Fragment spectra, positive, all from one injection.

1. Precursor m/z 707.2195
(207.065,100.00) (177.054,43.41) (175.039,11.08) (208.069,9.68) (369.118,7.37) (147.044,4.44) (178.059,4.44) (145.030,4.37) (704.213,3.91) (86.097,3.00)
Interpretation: Ion formula C33H39O17+; adduct and structure open. Likely class: Cinnamic acids and derivatives. tR 4.8 min.
Possible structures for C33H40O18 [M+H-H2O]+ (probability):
2-Feruloyl-1-sinapoylgentiobiose, COc1cc(C=CC(=O)OC2C(OC(=O)C=Cc3cc(OC)c(O)c(OC)c3)OC(COC3OC(CO)C(O)C(O)C3O)C(O)C2O)ccc1O, p=6%
Arillanin A, COc1cc(C=CC(=O)OC2C(O)C(CO)OC2(CO)OC2OC(COC(=O)C=Cc3cc(OC)c(O)c(OC)c3)C(O)C(O)C2O)ccc1O, p=4%
COc1cc(C=CC(=O)OC2C(O)C(CO)OC(OC3(CO)OC(COC(=O)C=Cc4cc(OC)c(O)c(OC)c4)C(O)C3O)C2O)ccc1O, p=3%
not listed, p=87%
Annotated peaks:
369.118 = C17H21O9+
207.065 = C11H11O4+
177.054 = C10H9O3+
175.039 = C10H7O3+
147.044 = C9H7O2+
145.030 = C9H5O2+

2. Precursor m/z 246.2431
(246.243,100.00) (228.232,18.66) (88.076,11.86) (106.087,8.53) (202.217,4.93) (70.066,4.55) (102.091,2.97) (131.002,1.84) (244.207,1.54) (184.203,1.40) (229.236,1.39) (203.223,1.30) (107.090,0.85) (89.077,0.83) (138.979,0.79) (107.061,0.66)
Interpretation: Ion formula C14H32NO2+; adduct and structure open. tR 5.2 min.
Annotated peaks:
246.243 = precursor
228.232 = C14H30NO+ (loss of H2O)
202.217 = C12H28NO+ (loss of C2H4O)

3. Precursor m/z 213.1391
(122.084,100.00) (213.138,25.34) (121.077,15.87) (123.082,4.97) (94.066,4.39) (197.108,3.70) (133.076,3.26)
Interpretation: Ion C14H17N2+, likely [M+H]+ of C14H16N2; structure open. tR 5.8 min.
Possible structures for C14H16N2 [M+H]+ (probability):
3,5-dimethyl-2-(2-phenylethyl)pyrazine, Cc1cnc(CCc2ccccc2)c(C)n1, p=9%
2,5-dimethyl-3-(2-phenylethyl)pyrazine, Cc1cnc(C)c(CCc2ccccc2)n1 (in silico), p=3%
not listed, p=88%
Annotated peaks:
213.138 = precursor
122.084 = C7H10N2+•
94.066 = C6H8N+

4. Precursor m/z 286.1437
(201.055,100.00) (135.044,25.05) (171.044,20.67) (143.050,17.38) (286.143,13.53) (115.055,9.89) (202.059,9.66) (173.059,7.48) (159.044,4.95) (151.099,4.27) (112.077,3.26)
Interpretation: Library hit: Piperine; C17H19NO3; [M+H]+; O=C(C=CC=Cc1ccc2c(c1)OCO2)N1CCCCC1. (Alkaloids and derivatives). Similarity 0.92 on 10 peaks. tR 6.2 min.
Annotated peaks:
286.143 = precursor
201.055 = C12H9O3+ from *C(=O)C=CC=Cc1ccc2c(c1)OCO2
173.059 = C11H9O2+ from *C=CC=Cc1ccc2c(c1)OCO2
171.044 = C11H7O2+
159.044 = C10H7O2+
143.050 = C10H7O+
135.044 = C8H7O2+
115.055 = C9H7+
112.077 = C6H10NO+ from *C(=O)N1CCCCC1

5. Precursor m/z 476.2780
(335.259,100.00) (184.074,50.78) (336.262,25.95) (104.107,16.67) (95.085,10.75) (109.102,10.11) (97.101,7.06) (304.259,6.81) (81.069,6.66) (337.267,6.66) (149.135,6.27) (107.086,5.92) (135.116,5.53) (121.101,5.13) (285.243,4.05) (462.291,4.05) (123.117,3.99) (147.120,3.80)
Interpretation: Ion formula C23H43NO7P+; adduct and structure open. Likely class: Glycerophospholipids. tR 6.5 min.
Annotated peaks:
335.259 = C21H35O3+
285.243 = C17H33O3+
184.074 = C5H15NO4P+
135.116 = C10H15+
121.101 = C9H13+
109.102 = C8H13+
107.086 = C8H11+
104.107 = C5H14NO+
97.101 = C7H13+
95.085 = C7H11+

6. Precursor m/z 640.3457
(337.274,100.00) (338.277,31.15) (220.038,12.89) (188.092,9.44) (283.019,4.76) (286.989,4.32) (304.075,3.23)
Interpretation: Ion formula C29H55NO12P+; adduct and structure open. Likely class: Glycerophospholipids. tR 6.6 min.
Annotated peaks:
337.274 = C21H37O3+
220.038 = C7H11NO5P+
188.092 = C8H14NO4+

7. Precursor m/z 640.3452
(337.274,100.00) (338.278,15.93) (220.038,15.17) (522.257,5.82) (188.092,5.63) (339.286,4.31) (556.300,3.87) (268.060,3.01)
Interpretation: Ion C29H55NO12P+, likely [M+H]+ of C29H54NO12P; structure open. Likely class: Glycerophospholipids. tR 6.6 min.
Possible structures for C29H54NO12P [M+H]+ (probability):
CCCCCC=CCC=CCCCCCCCC(=O)OC(CO)COP(=O)(O)OCCNCC1(O)OCC(O)C(O)C1O, p=19%
CCCCCC=CCC=CCCCCCCCC(=O)OCC(O)COP(=O)(O)OCCNCC1(O)OCC(O)C(O)C1O, p=18%
not listed, p=63%
Annotated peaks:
337.274 = C21H37O3+
220.038 = C7H11NO5P+
188.092 = C8H14NO4+

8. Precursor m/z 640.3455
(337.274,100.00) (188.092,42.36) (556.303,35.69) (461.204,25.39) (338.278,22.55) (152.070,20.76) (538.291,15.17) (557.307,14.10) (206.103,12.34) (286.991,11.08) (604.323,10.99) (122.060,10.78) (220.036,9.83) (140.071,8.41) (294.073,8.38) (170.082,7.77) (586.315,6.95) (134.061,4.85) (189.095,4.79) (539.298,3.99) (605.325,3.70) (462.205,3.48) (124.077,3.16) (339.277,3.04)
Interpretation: Ion C29H55NO12P+, likely [M+H]+ of C29H54NO12P; structure open. tR 6.7 min.
Possible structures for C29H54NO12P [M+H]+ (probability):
CCCCCC=CCC=CCCCCCCCC(=O)OCC(O)COP(=O)(O)OCCNCC1(O)OCC(O)C(O)C1O, p=44%
CCCCCC=CCC=CCCCCCCCC(=O)OC(CO)COP(=O)(O)OCCNCC1(O)OCC(O)C(O)C1O, p=27%
Hexosyl LPE 18:2, CCCCCC=CCC=CCCCCCCCC(=O)OC(CO)COP(=O)(O)OCCNC1OC(CO)C(O)C(O)C1O, p=6%
not listed, p=23%
Annotated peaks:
586.315 = C29H49NO9P+ (loss of 3 H2O)
556.303 = C28H47NO8P+ (loss of CH8O4)
337.274 = C21H37O3+
294.073 = C10H17NO7P+
206.103 = C8H16NO5+
188.092 = C8H14NO4+
170.082 = C8H12NO3+
152.070 = C8H10NO2+
140.071 = C7H10NO2+
134.061 = C8H8NO+
122.060 = C7H8NO+

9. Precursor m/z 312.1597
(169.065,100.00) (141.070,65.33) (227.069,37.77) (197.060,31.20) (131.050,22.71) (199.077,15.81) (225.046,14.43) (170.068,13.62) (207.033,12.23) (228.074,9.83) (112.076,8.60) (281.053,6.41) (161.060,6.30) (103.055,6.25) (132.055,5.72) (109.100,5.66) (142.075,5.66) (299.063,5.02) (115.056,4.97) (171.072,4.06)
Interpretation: Ion formula C19H22NO3+; adduct and structure open. Likely class: Benzodioxoles. tR 6.8 min.
Annotated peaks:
199.077 = C13H11O2+
197.060 = C13H9O2+
169.065 = C12H9O+
161.060 = C10H9O2+
141.070 = C11H9+
131.050 = C9H7O+
112.076 = C6H10NO+
103.055 = C8H7+

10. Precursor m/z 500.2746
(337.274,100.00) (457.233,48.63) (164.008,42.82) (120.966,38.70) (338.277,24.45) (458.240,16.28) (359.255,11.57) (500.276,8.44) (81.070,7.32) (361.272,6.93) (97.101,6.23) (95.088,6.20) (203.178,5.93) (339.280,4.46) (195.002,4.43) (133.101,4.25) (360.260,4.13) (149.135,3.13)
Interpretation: Lipid LPE 18:2 (C23H44NO7P, [M+Na]+); chains and positions are not fixed. tR 6.8 min.
Annotated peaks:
500.276 = precursor
457.233 = C21H39NaO7P+ (loss of C2H5N)
361.272 = C21H38NaO3+
359.255 = C21H36NaO3+
337.274 = C21H37O3+
195.002 = C3H9NaO6P+
164.008 = C2H8NNaO4P+
133.101 = C10H13+
97.101 = C7H13+
81.070 = C6H9+

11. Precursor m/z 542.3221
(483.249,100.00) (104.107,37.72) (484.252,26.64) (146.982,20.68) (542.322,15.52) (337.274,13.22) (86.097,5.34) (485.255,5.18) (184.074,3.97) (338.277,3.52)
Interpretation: Ion C26H50NNaO7P+, likely [M+Na]+ of C26H50NO7P; structure open. Likely class: Glycerophospholipids. tR 6.9 min.
Annotated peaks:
542.322 = precursor
483.249 = C23H41NaO7P+ (loss of C3H9N)
337.274 = C21H37O3+
146.982 = C2H5NaO4P+
104.107 = C5H14NO+
86.097 = C5H12N+

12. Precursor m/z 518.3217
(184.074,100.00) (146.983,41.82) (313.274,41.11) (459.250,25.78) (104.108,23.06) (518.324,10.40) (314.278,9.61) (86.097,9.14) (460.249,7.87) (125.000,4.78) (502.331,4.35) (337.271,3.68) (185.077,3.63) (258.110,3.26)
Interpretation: Ion formula C24H50NNaO7P+; adduct and structure open. Likely class: Glycerophospholipids. tR 7.0 min.
Annotated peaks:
518.324 = precursor
459.250 = C21H41NaO7P+ (loss of C3H9N)
313.274 = C19H37O3+
146.983 = C2H5NaO4P+
104.108 = C5H14NO+
86.097 = C5H12N+

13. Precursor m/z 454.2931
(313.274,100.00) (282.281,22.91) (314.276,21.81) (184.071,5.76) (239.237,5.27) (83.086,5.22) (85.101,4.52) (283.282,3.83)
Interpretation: Ion formula C21H45NO7P+; adduct and structure open. Likely class: Glycerophospholipids. tR 7.1 min.
Annotated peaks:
313.274 = C19H37O3+
282.281 = C18H36NO+
239.237 = C16H31O+
85.101 = C6H13+
83.086 = C6H11+

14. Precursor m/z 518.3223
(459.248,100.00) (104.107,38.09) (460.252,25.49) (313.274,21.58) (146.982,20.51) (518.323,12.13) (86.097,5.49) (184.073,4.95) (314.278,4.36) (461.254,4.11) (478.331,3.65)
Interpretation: C24H50NO7P, [M+Na]+: LPC 16:0 or an isomer (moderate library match). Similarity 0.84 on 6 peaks. tR 7.1 min.
Annotated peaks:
518.323 = precursor
459.248 = C21H41NaO7P+ (loss of C3H9N)
313.274 = C19H37O3+
146.982 = C2H5NaO4P+
104.107 = C5H14NO+
86.097 = C5H12N+

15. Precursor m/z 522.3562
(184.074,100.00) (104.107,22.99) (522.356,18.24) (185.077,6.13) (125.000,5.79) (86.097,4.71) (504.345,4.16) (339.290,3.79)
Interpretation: Fragments are those of a lysophosphatidylcholine. Mass fits LPC 18:1, C26H52NO7P, as [M+H]+. tR 7.2 min.
Annotated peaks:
522.356 = precursor
504.345 = C26H51NO6P+ (loss of H2O)
184.074 = C5H15NO4P+
125.000 = C2H6O4P+
104.107 = C5H14NO+
86.097 = C5H12N+

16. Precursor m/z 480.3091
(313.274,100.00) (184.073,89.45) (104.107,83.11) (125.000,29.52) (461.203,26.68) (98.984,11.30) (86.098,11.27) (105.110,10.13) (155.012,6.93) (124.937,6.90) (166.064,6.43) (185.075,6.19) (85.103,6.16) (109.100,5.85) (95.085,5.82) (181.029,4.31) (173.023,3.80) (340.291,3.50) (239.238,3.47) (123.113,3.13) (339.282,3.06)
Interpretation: LPC 15:1, C23H46NO7P, [M+H]+; lysophosphatidylcholine by its class-specific fragments. tR 7.3 min.
Annotated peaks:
313.274 = C19H37O3+
184.073 = C5H15NO4P+
166.064 = C5H13NO3P+
155.012 = C3H8O5P+
125.000 = C2H6O4P+
104.107 = C5H14NO+
98.984 = H4O4P+

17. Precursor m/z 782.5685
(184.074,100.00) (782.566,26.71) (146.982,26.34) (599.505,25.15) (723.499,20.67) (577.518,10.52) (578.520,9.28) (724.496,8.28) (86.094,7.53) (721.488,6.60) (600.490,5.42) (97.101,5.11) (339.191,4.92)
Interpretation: Ion formula C42H82NNaO8P+; adduct and structure open. Likely class: Glycerophospholipids. tR 7.4 min.
Annotated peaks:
782.566 = precursor
599.505 = C39H67O4+
146.982 = C2H5NaO4P+
97.101 = C7H13+

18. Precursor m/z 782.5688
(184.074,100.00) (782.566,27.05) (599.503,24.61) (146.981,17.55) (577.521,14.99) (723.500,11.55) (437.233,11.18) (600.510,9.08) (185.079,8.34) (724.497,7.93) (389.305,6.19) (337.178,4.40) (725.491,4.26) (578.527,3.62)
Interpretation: Ion formula C42H82NNaO8P+; adduct and structure open. Likely class: Glycerophospholipids. tR 7.5 min.
Annotated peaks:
782.566 = precursor
577.521 = C37H69O4+

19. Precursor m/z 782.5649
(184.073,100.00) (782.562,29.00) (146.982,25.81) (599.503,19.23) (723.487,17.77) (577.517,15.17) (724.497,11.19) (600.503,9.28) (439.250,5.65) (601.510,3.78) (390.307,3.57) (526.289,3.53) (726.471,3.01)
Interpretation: Ion formula C42H82NNaO8P+; adduct and structure open. Likely class: Glycerophospholipids. tR 7.6 min.
Annotated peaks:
782.562 = precursor
577.517 = C35H70NaO4+
146.982 = C2H5NaO4P+

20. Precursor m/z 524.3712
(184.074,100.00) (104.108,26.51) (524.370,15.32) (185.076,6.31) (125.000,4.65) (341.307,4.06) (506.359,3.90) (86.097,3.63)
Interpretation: LPC 18:0, C26H54NO7P, [M+H]+; lysophosphatidylcholine by its class-specific fragments. tR 7.7 min.
Annotated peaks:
524.370 = precursor
341.307 = C21H41O3+
184.074 = C5H15NO4P+
125.000 = C2H6O4P+
104.108 = C5H14NO+

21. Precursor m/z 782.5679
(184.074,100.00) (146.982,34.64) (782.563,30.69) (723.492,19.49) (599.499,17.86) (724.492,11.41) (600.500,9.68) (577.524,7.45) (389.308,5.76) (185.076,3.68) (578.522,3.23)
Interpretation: Ion formula C42H82NNaO8P+; adduct and structure open. Likely class: Glycerophospholipids. tR 7.8 min.
Annotated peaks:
782.563 = precursor
724.492 = C38H72NNaO8P+ (loss of C4H10)
723.492 = C39H73NaO8P+ (loss of C3H9N)
146.982 = C2H5NaO4P+

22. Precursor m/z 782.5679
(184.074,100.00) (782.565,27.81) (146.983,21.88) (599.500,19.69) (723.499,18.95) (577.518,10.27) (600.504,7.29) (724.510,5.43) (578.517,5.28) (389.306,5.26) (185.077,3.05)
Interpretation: Ion formula C42H82NNaO8P+; adduct and structure open. Likely class: Glycerophospholipids. tR 7.8 min.
Annotated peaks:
782.565 = precursor
599.500 = C37H68NaO4+
389.306 = C25H41O3+
146.983 = C2H5NaO4P+

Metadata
Source given for the study: food metagenome
Mass spectrometer: maXis
Preparation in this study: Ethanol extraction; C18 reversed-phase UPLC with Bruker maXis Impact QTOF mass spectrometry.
Method: C18 RP-UPLC, Bruker maXis Impact QTOF
Extract: ethanol
Material: food
Dataset: ONR - Human Diet - QTOF
Repository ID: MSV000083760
